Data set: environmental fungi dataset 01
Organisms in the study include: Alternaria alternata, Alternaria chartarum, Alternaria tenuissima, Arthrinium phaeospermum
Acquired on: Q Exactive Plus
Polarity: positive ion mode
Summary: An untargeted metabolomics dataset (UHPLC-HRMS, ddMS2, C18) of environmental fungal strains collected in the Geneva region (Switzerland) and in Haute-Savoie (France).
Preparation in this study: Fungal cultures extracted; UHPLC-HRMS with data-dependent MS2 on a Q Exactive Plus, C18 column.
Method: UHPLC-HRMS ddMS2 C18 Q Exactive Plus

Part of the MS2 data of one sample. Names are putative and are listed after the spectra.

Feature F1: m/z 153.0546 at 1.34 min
(153.0546 | 1000) (C8H9O3+ (precursor))
(107.0495 | 752) (C7H7O+ hydroxybenzyl)
(79.0549 | 242) (C6H7+)
(135.0441 | 71) (C8H7O2+)
(97.0652 | 47) (C6H9O+)
(95.0496 | 47) (C6H7O+ from *c1ccc(O)cc1)
(135.0917 | 38)
(125.0599 | 28) (C7H9O2+)
(123.0919 | 25)
(111.0443 | 24) (C6H7O2+)
Feature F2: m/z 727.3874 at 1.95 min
(727.3873 | 1000) (C33H55N6O12+ (precursor))
(113.0601 | 544) (C6H9O2+ from *C(=O)C=C(C)CCO)
(67.0551 | 331) (C5H7+)
(86.0607 | 243) (C4H8NO+)
(95.0497 | 149) (C6H7O+)
(85.0655 | 126) (C5H9O+ from *C=C(C)CCO)
(131.0817 | 83) (C5H11N2O2+)
(70.0659 | 77) (C4H8N+)
(243.1328 | 74) (C9H17N5O3+•)
(114.0554 | 58) (C5H8NO2+)
Feature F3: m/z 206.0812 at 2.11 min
(118.0654 | 1000) (C8H8N+ from *c1c[nH]c2ccccc12)
(160.0757 | 981) (C10H10NO+)
(188.0706 | 940) (C11H10NO2+)
(130.0653 | 816) (C9H8N+ indolylmethyl (quinolinium))
(206.0813 | 779) (C11H12NO3+ (precursor))
(146.0602 | 518) (C9H8NO+)
(170.0601 | 331) (C11H8NO+)
(132.0809 | 224) (C9H10N+ from *Cc1c[nH]c2ccccc12)
(144.0809 | 160) (C10H10N+)
(142.0654 | 92) (C10H8N+)
Feature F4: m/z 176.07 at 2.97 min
(176.0707 | 1000) (C10H10NO2+ (precursor))
(121.0651 | 224) (C8H9O+)
(148.0757 | 145) (C9H10NO+)
(133.0523 | 125) (C8H7NO+•)
(133.0647 | 51)
(117.0576 | 45) (C8H7N+•)
(125.0029 | 21)
(147.0680 | 20)
(135.0443 | 18)
(105.0578 | 17)
Feature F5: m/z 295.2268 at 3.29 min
(277.2164 | 1000) (C18H29O2+)
(295.2271 | 542) (C18H31O3+ (precursor))
(67.0551 | 325) (C5H7+)
(81.0706 | 271) (C6H9+)
(79.0550 | 215) (C6H7+)
(93.0705 | 214) (C7H9+)
(95.0862 | 209) (C7H11+)
(99.0810 | 192) (C6H11O+)
(151.1120 | 167) (C10H15O+)
(71.0863 | 164) (C5H11+)
Feature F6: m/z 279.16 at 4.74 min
(149.0235 | 1000) (C8H5O3+)
(81.0706 | 294) (C6H9+)
(67.0551 | 262) (C5H7+)
(95.0862 | 257) (C7H11+)
(57.0708 | 149) (C4H9+)
(109.1016 | 89) (C8H13+)
(123.1171 | 72) (C9H15+)
(137.1327 | 59)
(121.0287 | 31) (C7H5O2+)
(79.0550 | 29) (C6H7+)
Feature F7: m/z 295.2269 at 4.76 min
(277.2164 | 1000) (C18H29O2+)
(179.1431 | 347) (C12H19O+)
(67.0551 | 249) (C5H7+)
(93.0705 | 229) (C7H9+)
(81.0705 | 224) (C6H9+)
(81.0342 | 216)
(79.0550 | 190) (C6H7+)
(107.0861 | 171) (C8H11+)
(99.0810 | 168) (C6H11O+)
(151.1120 | 166) (C10H15O+)
Feature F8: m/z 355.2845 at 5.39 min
(263.2370 | 1000) (C18H31O+)
(81.0706 | 766) (C6H9+)
(245.2265 | 620) (C18H29+)
(67.0551 | 598)
(95.0863 | 573) (C7H11+)
(337.2735 | 519)
(355.2849 | 301) (C21H39O4+ (precursor))
(109.1016 | 298) (C8H13+)
(121.1018 | 224) (C9H13+)
(93.0704 | 203) (C7H9+)

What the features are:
F1 (153.0546): Neutral formula C8H8O3 ([M+H]+); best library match 4-hydroxyphenylacetic acid, SMILES O=C(O)Cc1ccc(O)cc1. Belongs to Benzenoids > Phenols.
F2 (727.3874): Putatively desferricoprogen B (C33H54N6O12, [M+H]+): CC(=CC(=O)N(O)CCCC(N)C(=O)OCCC(C)=CC(=O)N(O)CCCC1NC(=O)C(CCCN(O)C(=O)C=C(C)CCO)NC1=O)CCO
F3 (206.0812): Putatively Indolelactic acid (C11H11NO3, [M+H]+): O=C(O)C(O)Cc1c[nH]c2ccccc12
F4 (176.0700): Level 3: C10H9NO2 | [M+H]+ | 5-methoxyindole-3-carbaldehyde or isomer | COc1ccc2[nH]cc(C=O)c2c1
F5 (295.2268): [M+H]+ of FA 18:3;O, C18H30O3; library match, given at the level the spectrum supports. The places of the oxygens and of any double bond are not determined.
F6 (279.1600): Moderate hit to Dibutyl phthalate, CCCCOC(=O)c1ccccc1C(=O)OCCCC; C16H22O4 as [M+H]+. The formula is firmer than the structure.
F7 (295.2269): Tentative: FA 18:3;O (C18H30O3, [M+H]+). Only the carbons, unsaturation and extra oxygens of the chain are known. Compound class: fatty acid.
F8 (355.2845): Tentative: MG 18:2 (C21H38O4, [M+H]+).
